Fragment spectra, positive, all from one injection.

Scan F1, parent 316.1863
86.0601 / 999 = C4H8NO+
172.0968 / 989 = C8H14NO3+
116.0706 / 885 = C5H10NO2+
86.0964 / 710 = C5H12N+
189.1235 / 446 = C8H17N2O3+
84.0807 / 364 = C5H10N+
316.1863 / 313 = C14H26N3O5+ precursor
128.0707 / 278 = C6H10NO2+
70.0656 / 269 = C4H8N+
149.0600 / 231 = C9H9O2+
184.0967 / 201 = C9H14NO3+
72.0810 / 196 = C4H10N+
173.1284 / 192 = C8H17N2O2+
206.1181 / 107 = C12H16NO2+
158.0927 / 101 = C6H12N3O2+
154.0859 / 95 = C8H12NO2+
114.0665 / 95 = C4H8N3O+
203.1020 / 91 = C8H15N2O4+
130.0865 / 87 = C6H12NO2+
129.1022 / 84 = C6H13N2O+
269.1501 / 77 = C13H21N2O4+ (loss of CH5NO)
153.1018 / 73 = C8H13N2O+
What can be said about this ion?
Likely formula C14H25N3O5 ([M+H]+, ion C14H26N3O5+). RT = 45 s.
Possible structures for C14H25N3O5 [M+H]+ (probability): Leu-Ser-Pro, CC(C)CC(N)C(=O)NC(CO)C(=O)N1CCCC1C(=O)O: 10% | Ser-Leu-Pro, CC(C)CC(NC(=O)C(N)CO)C(=O)N1CCCC1C(=O)O: 3% | Ser-Ile-Pro, CCC(C)C(NC(=O)C(N)CO)C(=O)N1CCCC1C(=O)O: 3% | something else: 84%

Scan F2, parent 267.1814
112.0870 / 999 = C5H10N3+
267.1819 / 210 = C13H23N4O2+ precursor
128.1070 / 169 = C7H14NO+
136.0758 / 163 = C8H10NO+
95.0602 / 159 = C5H7N2+
86.0965 / 145 = C5H12N+
84.0809 / 144 = C5H10N+
249.1706 / 89 = C13H21N4O+ (loss of H2O)
70.0653 / 46 = C4H8N+
244.8850 / 38
136.0623 / 29
245.0340 / 27
113.0959 / 27
130.0862 / 26
95.1182 / 24
187.0320 / 23
119.0646 / 23
222.0622 / 22
72.0811 / 22
96.9496 / 20
Annotation?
Likely formula C13H22N4O2 ([M+H]+, ion C13H23N4O2+). Likely class: Carboxylic acids and derivatives. RT = 49 s.
Possible structures for C13H22N4O2 [M+H]+ (probability): CCC(C)C(NC(C)=O)C(=O)NCCc1cnc[nH]1 (in silico): 12% | CC(=O)NC(CC(C)C)C(=O)NCCc1c[nH]cn1 (in silico): 4% | something else: 84%

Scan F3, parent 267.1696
74.0602 / 999 = C3H8NO+
250.1436 / 856 = C14H20NO3+ (loss of NH3)
267.1704 / 631 = C14H23N2O3+ precursor
72.0810 / 578 = C4H10N+
137.0597 / 541 = C8H9O2+
166.0863 / 514 = C9H12NO2+
120.0807 / 356 = C8H10N+
112.0868 / 176
179.0703 / 153 = C10H11O3+ (loss of C4H12N2)
221.1291 / 129 = C12H17N2O2+ (loss of C2H6O)
96.0444 / 107 = C5H6NO+
84.0810 / 93 = C5H10N+
56.0500 / 79 = C3H6N+
167.1157 / 75
251.1491 / 58
58.0655 / 41 = C3H8N+
128.1073 / 32
84.0444 / 25
244.8865 / 24
70.0654 / 23
136.0759 / 23
86.0965 / 22
Annotation?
Composition C14H23N2O3+; not identified further. Likely class: Phenols. RT = 53 s

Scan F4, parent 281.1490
281.1490 / 999 = C14H21N2O4+ precursor
72.0810 / 910 = C4H10N+
136.0757 / 507 = C8H10NO+
235.1439 / 228 = C13H19N2O2+ (loss of CH2O2)
182.0811 / 158 = C9H12NO3+ (loss of C5H9NO)
134.0600 / 83
123.0790 / 67
60.0812 / 62
165.0546 / 57 = C9H9O3+
84.0809 / 54
55.0547 / 41 = C4H7+
195.1124 / 39
176.0704 / 35
120.0807 / 32
119.0490 / 30 = C8H7O+
70.0653 / 30
116.0707 / 28
122.0710 / 27
86.0966 / 27
137.0795 / 26
107.0489 / 25
Which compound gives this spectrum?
C14H20N2O4, [M+H]+: Val-Tyr or an isomer (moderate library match). CC(C)C(N)C(=O)NC(Cc1ccc(O)cc1)C(=O)O. Belongs to Organic acids and derivatives > Carboxylic acids and derivatives. RT = 35 s

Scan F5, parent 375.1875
203.1391 / 999 = C9H19N2O3+
132.1019 / 884 = C6H14NO2+
86.0965 / 860 = C5H12N+
127.0502 / 860 = C5H7N2O2+
173.0557 / 695 = C6H9N2O4+
244.0923 / 596 = C9H14N3O5+
311.1708 / 320 = C14H23N4O4+ (loss of CH2O2 + H2O)
145.0607 / 287 = C5H9N2O3+
198.0872 / 223 = C8H12N3O3+
357.1766 / 206 = C15H25N4O6+ (loss of H2O)
70.0654 / 192 = C4H8N+
101.0708 / 183 = C4H9N2O+
157.1339 / 168 = C8H17N2O+
216.0980 / 168 = C8H14N3O4+
140.0683 / 160 = C5H8N4O+•
159.0766 / 155 = C6H11N2O3+
226.0821 / 96 = C9H12N3O4+
172.0717 / 87 = C6H10N3O3+
141.0660 / 73 = C6H9N2O2+
187.0706 / 71 = C7H11N2O4+
72.0811 / 60 = C4H10N+
84.0808 / 57 = C5H10N+
Identity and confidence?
Likely formula C15H26N4O7 ([M+H]+, ion C15H27N4O7+). RT = 60 s

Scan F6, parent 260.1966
86.0965 / 999 = C5H12N+
242.1499 / 991
197.1284 / 807 = C10H17N2O2+ (loss of C2H9NO)
83.0604 / 442 = C4H7N2+
84.0445 / 397 = C4H6NO+
243.1330 / 342
132.1019 / 314 = C6H14NO2+
196.1445 / 273 = C10H18N3O+ (loss of C2H8O2)
84.0808 / 256 = C5H10N+
129.0658 / 244 = C5H9N2O2+
147.1127 / 203 = C6H15N2O2+
129.1022 / 185 = C6H13N2O+
130.0862 / 163 = C6H12NO2+
143.1178 / 106 = C7H15N2O+
157.1336 / 103 = C8H17N2O+
260.1969 / 91 = C12H26N3O3+ precursor
101.0710 / 79 = C4H9N2O+
198.1317 / 66
243.1536 / 57
72.0810 / 57 = C4H10N+
70.0654 / 56 = C4H8N+
69.0702 / 54 = C5H9+
Annotation?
Likely formula C12H25N3O3 ([M+H]+, ion C12H26N3O3+). Likely class: Carboxylic acids and derivatives. RT = 30 s

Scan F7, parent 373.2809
86.0965 / 999 = C5H12N+
147.1128 / 793 = C6H15N2O2+
130.0863 / 487 = C6H12NO2+
84.0808 / 452 = C5H10N+
373.2809 / 411 = C18H37N4O4+ precursor
199.1803 / 385 = C11H23N2O+
129.1023 / 336 = C6H13N2O+
260.1967 / 180 = C12H26N3O3+
70.0654 / 118 = C4H8N+
114.0659 / 80 = C4H8N3O+
227.1758 / 78 = C12H23N2O2+
72.0810 / 75 = C4H10N+
116.0706 / 61 = C5H10NO2+
84.0445 / 31 = C4H6NO+
110.0712 / 26 = C5H8N3+
What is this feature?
Level 2: isoleucylisoleucyllysine | C18H36N4O4 | [M+H]+ | CCC(C)C(N)C(=O)NC(C(=O)NC(CCCCN)C(=O)O)C(C)CC A positional isomer or stereoisomer could give the same spectrum. Belongs to Organic Polymers / Polypeptides. RT = 31 s

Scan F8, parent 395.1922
120.0808 / 999 = C8H10N+
165.1023 / 289 = C9H13N2O+
276.1341 / 174 = C14H18N3O3+
259.1080 / 84 = C14H15N2O3+
213.0866 / 71 = C9H13N2O4+
230.1133 / 61 = C9H16N3O4+
242.0801 / 53
231.0965 / 46 = C9H15N2O5+
360.1562 / 43 = C18H22N3O5+ (loss of H2O + NH3)
84.0445 / 24
Best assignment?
Likely formula C18H26N4O6 ([M+H]+, ion C18H27N4O6+). Likely class: Polypeptides. RT = 59 s.
Possible structures for C18H26N4O6 [M+H]+ (probability): Phe-Gln-Thr, CC(O)C(NC(=O)C(CCC(N)=O)NC(=O)C(N)Cc1ccccc1)C(=O)O: 48% | something else: 52%

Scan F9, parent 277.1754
118.0861 / 999 = C5H12NO2+
100.0756 / 745 = C5H10NO+
277.1770 / 324 = C12H25N2O5+ precursor
84.0808 / 148 = C5H10N+
213.9224 / 99
70.0654 / 78 = C4H8N+
259.1660 / 77 = C12H23N2O4+ (loss of H2O)
253.8806 / 73
86.0965 / 71 = C5H12N+
72.0811 / 65 = C4H10N+
82.0652 / 64 = C5H8N+
215.9016 / 32
130.0861 / 32
136.0751 / 29
214.1066 / 26
231.1128 / 25
88.0756 / 25
119.0897 / 23
197.8894 / 22
235.1694 / 20
Which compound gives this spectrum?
Likely formula C12H24N2O5 ([M+H]+, ion C12H25N2O5+). Likely class: Carboxylic acids and derivatives. RT = 45 s

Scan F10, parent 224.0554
108.0443 / 999 = C6H6NO+
120.0807 / 372
178.0498 / 342 = C9H8NO3+ (loss of CH2O2)
206.0448 / 196 = C10H8NO4+ (loss of H2O)
80.0496 / 101 = C5H6N+
160.0393 / 88 = C9H6NO2+ (loss of CH2O2 + H2O)
121.0842 / 69
155.9745 / 57
200.9721 / 46
177.9563 / 37
109.0476 / 35
136.0391 / 34
123.0441 / 30
196.0602 / 25
84.0807 / 24
165.0545 / 22
113.9637 / 22
150.0551 / 21
99.0076 / 20
Which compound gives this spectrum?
Likely formula C10H9NO5 ([M+H]+, ion C10H10NO5+). RT = 36 s.
Possible structures for C10H9NO5 [M+H]+ (probability): O=Cc1ccc2n1C(CC(=O)O)C(=O)OC2 (in silico): 9% | O=C1C=CC(=NC(CC(=O)O)C(=O)O)C=C1 (in silico): 4% | something else: 87%

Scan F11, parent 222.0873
134.0600 / 999 = C8H8NO+ (loss of C2H4N2O2)
222.0873 / 779 = C10H12N3O3+ precursor
204.0773 / 403 = C10H10N3O2+ (loss of H2O)
178.1226 / 102
119.0492 / 100 = C8H7O+
58.0655 / 92 = C3H8N+
199.9960 / 66
176.1070 / 52
176.9808 / 49
84.0808 / 49
135.0635 / 29
163.0383 / 25
86.0964 / 24
176.1221 / 22
108.0443 / 20
Which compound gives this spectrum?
Likely formula C10H11N3O3 ([M+H]+, ion C10H12N3O3+). RT = 43 s

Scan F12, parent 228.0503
139.0389 / 999 = C7H7O3+ (loss of C2H3NO3)
228.0503 / 709 = C9H10NO6+ precursor
154.0498 / 491 = C7H8NO3+ (loss of C2H2O3)
182.0447 / 357 = C8H8NO4+ (loss of CH2O2)
138.0549 / 268 = C7H8NO2+ (loss of C2H2O4)
84.0444 / 244 = C4H6NO+
200.0552 / 196 = C8H10NO5+ (loss of CO)
111.0440 / 128 = C6H7O2+
168.0291 / 122 = C7H6NO4+ (loss of C2H4O2)
186.0396 / 110 = C7H8NO5+ (loss of C2H2O)
74.0238 / 99 = C2H4NO2+
156.0654 / 99 = C7H10NO3+ (loss of C2O3)
110.0600 / 94 = C6H8NO+
114.0549 / 83 = C5H8NO2+
96.0443 / 81 = C5H6NO+
124.0392 / 63 = C6H6NO2+
142.0499 / 48 = C6H8NO3+ (loss of C3H2O3)
68.0497 / 46 = C4H6N+
126.0549 / 45 = C6H8NO2+
127.0389 / 43 = C6H7O3+
140.0425 / 42
155.0339 / 36
Best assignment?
Composition C9H10NO6+; not identified further. Likely class: Carboxylic acids and derivatives. RT = 31 s

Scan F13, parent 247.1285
86.0965 / 999 = C5H12N+
201.1231 / 576 = C9H17N2O3+ (loss of CH2O2)
132.1019 / 411 = C6H14NO2+
70.0290 / 260 = C3H4NO+
74.0239 / 134 = C2H4NO2+
84.0807 / 112 = C5H10N+
155.1171 / 104 = C8H15N2O+ (loss of C2H4O4)
144.0812 / 101
70.0655 / 99 = C4H8N+
72.0811 / 94 = C4H10N+
247.1286 / 91 = C10H19N2O5+ precursor
88.0394 / 83 = C3H6NO2+
116.0708 / 83 = C5H10NO2+
224.9275 / 78
87.0552 / 72 = C3H7N2O+
118.0863 / 59 = C5H12NO2+
201.1027 / 58
124.0863 / 48
184.0970 / 32
229.1178 / 31
143.1184 / 31
107.0491 / 30
Identity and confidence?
Likely formula C10H18N2O5 ([M+H]+, ion C10H19N2O5+). RT = 40 s.
Possible structures for C10H18N2O5 [M+H]+ (probability): beta-Aspartylleucine, CC(C)CC(NC(=O)CC(N)C(=O)O)C(=O)O: 43% | Asp-Ile, CCC(C)C(NC(=O)C(N)CC(=O)O)C(=O)O: 3% | something else: 54%

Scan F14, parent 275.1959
275.1960 / 999 = C13H27N2O4+ precursor
84.0809 / 789 = C5H10N+
86.0965 / 757 = C5H12N+
157.1336 / 490 = C8H17N2O+
130.0862 / 446 = C6H12NO2+
205.1550 / 199 = C9H21N2O3+ (loss of C4H6O)
187.1442 / 182 = C9H19N2O2+ (loss of C4H8O2)
141.1021 / 172 = C7H13N2O+
142.1227 / 159 = C8H16NO+
257.1856 / 152 = C13H25N2O3+ (loss of H2O)
138.0551 / 142 = C7H8NO2+
158.1177 / 142 = C8H16NO2+
124.1121 / 142 = C8H14N+
229.0705 / 136
152.0705 / 115
163.0389 / 109
158.1371 / 108
185.1282 / 108 = C9H17N2O2+ (loss of C4H10O2)
72.0810 / 100 = C4H10N+
70.0654 / 88 = C4H8N+
87.0996 / 87
211.0595 / 84
Best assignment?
Likely formula C13H26N2O4 ([M+H]+, ion C13H27N2O4+). Likely class: Carboxylic acids and derivatives. RT = 30 s

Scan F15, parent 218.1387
154.1227 / 999 = C9H16NO+ (loss of CH2O2 + H2O)
172.1332 / 903 = C9H18NO2+ (loss of CH2O2)
194.9434 / 535
86.0965 / 330 = C5H12N+
172.9533 / 322
109.1012 / 157 = C8H13+
154.9420 / 138
137.0960 / 119 = C9H13O+ (loss of CH7NO3)
200.1281 / 116 = C10H18NO3+ (loss of H2O)
176.9722 / 92
218.1383 / 50 = C10H20NO4+ precursor
195.9428 / 48
155.1266 / 41
56.0500 / 36
176.9331 / 33
190.9653 / 33
87.0438 / 31
69.0700 / 31
165.0915 / 30
72.0811 / 29
111.1170 / 29
120.0806 / 29
Annotation?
Composition C10H20NO4+; not identified further. Likely class: Carboxylic acids and derivatives. RT = 65 s

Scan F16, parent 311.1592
311.1594 / 999 = C15H23N2O5+ precursor
140.0706 / 264 = C7H10NO2+
84.0808 / 257 = C5H10N+
130.0863 / 133 = C6H12NO2+
269.1491 / 76 = C13H21N2O4+ (loss of C2H2O)
126.0914 / 75 = C7H12NO+
86.0965 / 64 = C5H12N+
154.0862 / 33 = C8H12NO2+
85.0646 / 32 = C5H9O+
60.0448 / 32 = C2H6NO+
70.0654 / 26 = C4H8N+
110.0964 / 25 = C7H12N+
128.1069 / 21 = C7H14NO+
224.1282 / 21 = C12H18NO3+ (loss of C3H5NO2)
172.0969 / 21 = C8H14NO3+
156.0764 / 18
267.1690 / 18 = C14H23N2O3+ (loss of CO2)
125.0472 / 16
223.1443 / 11 = C12H19N2O2+ (loss of C3H4O3)
156.0112 / 11
67.0546 / 9
72.0447 / 8
Best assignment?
Likely formula C15H22N2O5 ([M+H]+, ion C15H23N2O5+). Likely class: Carboxylic acids and derivatives. RT = 53 s.
Possible structures for C15H22N2O5 [M+H]+ (probability): COc1cn(CCCCC(NC(C)=O)C(=O)O)c(C)cc1=O (in silico): 7% | CCc1c(O)c(=O)ccn1CCCCC(NC(C)=O)C(=O)O (in silico): 3% | something else: 90%

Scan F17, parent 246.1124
121.0648 / 999 = C8H9O+
86.0965 / 894
70.0654 / 670 = C4H8N+
126.0548 / 516 = C6H8NO2+
112.0869 / 365
246.1118 / 245 = C14H16NO3+ precursor
134.0808 / 217
84.0810 / 187 = C5H10N+
201.1236 / 179
132.1024 / 136
200.1646 / 131
116.0706 / 114 = C5H10NO2+
108.0443 / 69 = C6H6NO+
72.0810 / 66 = C4H10N+
70.0293 / 59 = C3H4NO+
128.1069 / 55
120.0806 / 49 = C8H10N+
126.0916 / 45 = C7H12NO+
154.1593 / 40
86.0599 / 40
100.0758 / 37
69.0701 / 35
Which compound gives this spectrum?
Composition C14H16NO3+; not identified further. RT = 48 s

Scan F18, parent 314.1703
314.1701 / 999 = C14H24N3O5+ precursor
171.0760 / 617 = C7H11N2O3+
149.0598 / 519 = C9H9O2+
268.1646 / 496 = C13H22N3O3+ (loss of CH2O2)
214.0822 / 482 = C8H12N3O4+
168.0767 / 458 = C7H10N3O2+
84.0809 / 256 = C5H10N+
153.0660 / 208 = C7H9N2O2+
136.0758 / 207 = C8H10NO+
56.0500 / 206 = C3H6N+
156.0772 / 205 = C6H10N3O2+
104.0531 / 169
110.0715 / 159 = C5H8N3+
70.0655 / 156 = C4H8N+
86.0965 / 99 = C5H12N+
72.0812 / 90 = C4H10N+
295.1991 / 51
121.0650 / 50 = C8H9O+
130.0861 / 49 = C6H12NO2+
206.1649 / 46 = C12H20N3+
268.0966 / 46
114.0661 / 41 = C4H8N3O+
Best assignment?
Tentative composition C14H24N3O5+. Another ion of the same compound would help confirm this. RT = 49 s

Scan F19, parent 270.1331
270.1331 / 999 = C13H20NO5+ precursor
224.1281 / 278 = C12H18NO3+ (loss of CH2O2)
140.0705 / 263 = C7H10NO2+
85.0648 / 121 = C5H9O+
67.0545 / 27 = C5H7+
125.0468 / 24
211.1441 / 24
225.1323 / 20
84.0810 / 17 = C5H10N+
70.0654 / 12 = C4H8N+
57.0702 / 12 = C4H9+
183.1490 / 11
235.0594 / 9
86.0965 / 9
141.0737 / 8
Which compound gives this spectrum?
Likely formula C13H19NO5 ([M+H]+, ion C13H20NO5+). RT = 46 s

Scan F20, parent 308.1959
308.1961 / 999 = C16H26N3O3+ precursor
84.0808 / 396 = C5H10N+
130.0862 / 261 = C6H12NO2+
137.1073 / 150 = C8H13N2+
126.0915 / 113 = C7H12NO+
86.0965 / 88 = C5H12N+
172.0967 / 51 = C8H14NO3+
85.0646 / 49 = C5H9O+
72.0810 / 49 = C4H10N+
60.0448 / 44 = C2H6NO+
70.0653 / 42 = C4H8N+
154.0860 / 21 = C8H12NO2+
264.2061 / 21 = C15H26N3O+ (loss of CO2)
148.0035 / 18
116.0707 / 16
266.1889 / 14
160.0945 / 12
67.0545 / 12
186.0581 / 12
110.0717 / 11
121.9935 / 11
56.0501 / 11
Which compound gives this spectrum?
Composition C16H26N3O3+; not identified further. Likely class: Carboxylic acids and derivatives. RT = 44 s.
Possible structures for C16H25N3O3 [M+H]+ (probability): CC(=O)NC(CCCCn1c(C)nc2c1CCCC2)C(=O)O (in silico): 9% | CC(=O)NC(CCCCn1ccnc1C1CCCC1)C(=O)O (in silico): 4% | something else: 87%

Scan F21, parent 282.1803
282.1811 / 999 = C14H24N3O3+ precursor
110.0713 / 262 = C5H8N3+
84.0809 / 260 = C5H10N+
236.1755 / 253 = C13H22N3O+ (loss of CH2O2)
70.0655 / 158 = C4H8N+
86.0966 / 113 = C5H12N+
136.0872 / 47 = C7H10N3+
240.1718 / 39
120.0805 / 37 = C8H10N+
111.0916 / 37 = C6H11N2+
116.0710 / 36 = C5H10NO2+
264.0869 / 34
89.0597 / 32
128.0712 / 31 = C6H10NO2+
130.0863 / 30 = C6H12NO2+
193.0964 / 28 = C10H13N2O2+ (loss of C4H11NO)
161.1916 / 28
79.0490 / 25
236.1554 / 25
Identity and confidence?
Likely formula C14H23N3O3 ([M+H]+, ion C14H24N3O3+). Likely class: Carboxylic acids and derivatives. RT = 46 s.
Possible structures for C14H23N3O3 [M+H]+ (probability): His-C8:0, CCCCCCCC(=O)NC(Cc1ncc[nH]1)C(=O)O: 15% | 3-(1H-imidazol-5-yl)-2-(octanoylamino)propanoic acid, CCCCCCCC(=O)NC(Cc1cnc[nH]1)C(=O)O: 5% | something else: 80%

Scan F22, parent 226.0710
226.0712 / 999 = C10H12NO5+ precursor
180.0654 / 986 = C9H10NO3+ (loss of CH2O2)
70.0654 / 462 = C4H8N+
182.0811 / 452 = C9H12NO3+ (loss of CO2)
152.0705 / 402 = C8H10NO2+ (loss of C2H2O3)
136.0757 / 262 = C8H10NO+ (loss of C2H2O4)
208.0606 / 168 = C10H10NO4+ (loss of H2O)
84.0809 / 130
184.9692 / 108
155.0105 / 106
140.0704 / 97 = C7H10NO2+ (loss of C3H2O3)
139.0025 / 95
162.0553 / 81 = C9H8NO2+ (loss of CH2O2 + H2O)
181.0687 / 77
154.0859 / 38
162.0071 / 37
82.0651 / 35
208.9431 / 34
71.0494 / 33
90.9765 / 32
133.0313 / 32
126.0546 / 30
What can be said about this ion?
Likely formula C10H11NO5 ([M+H]+, ion C10H12NO5+). RT = 44 s

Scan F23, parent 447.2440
86.0965 / 999 = C5H12N+
72.0810 / 858 = C4H10N+
229.1182 / 781 = C10H17N2O4+
201.1232 / 668 = C9H17N2O3+
219.1340 / 520 = C9H19N2O4+
102.0548 / 128 = C4H8NO2+
106.0500 / 90 = C3H8NO3+
215.1382 / 77 = C10H19N2O3+
84.0809 / 53 = C5H10N+
70.0652 / 35
197.1275 / 34
183.1117 / 27
433.9598 / 26
225.7642 / 24
52.9217 / 21
84.9606 / 20
What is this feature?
Likely formula C19H34N4O8 ([M+H]+, ion C19H35N4O8+). Likely class: Polypeptides. RT = 70 s.
Possible structures for C19H34N4O8 [M+H]+ (probability): CCC(C)C(NC(=O)C(CCC(=O)O)NC(=O)C(N)C(C)C)C(=O)NC(CO)C(=O)O (in silico): 16% | something else: 84%

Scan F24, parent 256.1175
256.1172 / 999 = C12H18NO5+ precursor
210.1123 / 506 = C11H16NO3+ (loss of CH2O2)
192.1017 / 181 = C11H14NO2+ (loss of CH2O2 + H2O)
84.0809 / 177 = C5H10N+
126.0550 / 110 = C6H8NO2+
192.0655 / 65 = C10H10NO3+ (loss of C2H8O2)
70.0654 / 56 = C4H8N+
86.0966 / 50 = C5H12N+
72.0809 / 35 = C4H10N+
114.0660 / 32
164.0698 / 30 = C9H10NO2+ (loss of C3H8O3)
239.1020 / 30
209.1280 / 29
136.0752 / 29 = C8H10NO+
110.0711 / 28
232.9276 / 28
116.0702 / 27 = C5H10NO2+
239.1396 / 26
130.0859 / 26 = C6H12NO2+
85.0647 / 25 = C5H9O+
211.0596 / 25 = C10H11O5+ (loss of C2H7N)
150.0912 / 24 = C9H12NO+
Annotation?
Composition C12H18NO5+; not identified further. Another ion of the same compound would help confirm this. RT = 33 s

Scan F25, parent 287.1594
84.0809 / 999 = C5H10N+
130.0862 / 778 = C6H12NO2+
147.1128 / 490 = C6H15N2O2+
86.0965 / 233 = C5H12N+
116.0705 / 183 = C5H10NO2+
70.0654 / 169 = C4H8N+
129.1024 / 160 = C6H13N2O+
105.0333 / 153 = C7H5O+
144.1019 / 135 = C7H14NO2+
72.0810 / 129 = C4H10N+
223.1447 / 127 = C12H19N2O2+ (loss of CH2O2 + H2O)
251.1389 / 125 = C13H19N2O3+ (loss of 2 H2O)
205.1334 / 114 = C12H17N2O+ (loss of CH6O4)
269.1500 / 46 = C13H21N2O4+ (loss of H2O)
162.0538 / 41
110.0600 / 40
270.0796 / 37
282.8153 / 36
69.0702 / 36
84.0443 / 33
56.0500 / 23
Which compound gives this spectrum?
Likely formula C13H22N2O5 ([M+H]+, ion C13H23N2O5+). Likely class: Carboxylic acids and derivatives. RT = 47 s

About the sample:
Source: Mus musculus
Acquired on: Q Exactive
Preparation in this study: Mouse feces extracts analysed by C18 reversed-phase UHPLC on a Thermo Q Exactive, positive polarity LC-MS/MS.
Medium: normal chow diet
Genotype: wild type
Material: feces
Dataset: SEED - Fpr1
Tags: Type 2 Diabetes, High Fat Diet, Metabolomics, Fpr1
